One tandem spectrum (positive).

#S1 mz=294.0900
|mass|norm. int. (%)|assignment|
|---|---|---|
|294.090|27|C13H16N3O3S+ precursor|
|279.066|3||
|237.077|3||
|236.074|21||
|234.059|4||
|204.098|3||
|203.094|38||
|201.102|7|C12H13N2O+ (CH3NO2S lost)|
|187.082|7||
|186.079|31||
|175.098|5||
|174.091|25||
|172.108|7||
|171.104|100||
|170.096|16|C12H12N+ (CH4N2O3S lost)|
|160.076|9|C10H10NO+ (C3H6N2O2S lost)|
|158.084|6||
|132.081|3||
Call: Ion C13H16N3O3S+, likely [M+H]+ of C13H15N3O3S; structure open. Likely class: Naphthalenes. RT = 1183 s

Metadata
Source given for the study: environmental samples
Method: carbonyl derivatization
Dataset: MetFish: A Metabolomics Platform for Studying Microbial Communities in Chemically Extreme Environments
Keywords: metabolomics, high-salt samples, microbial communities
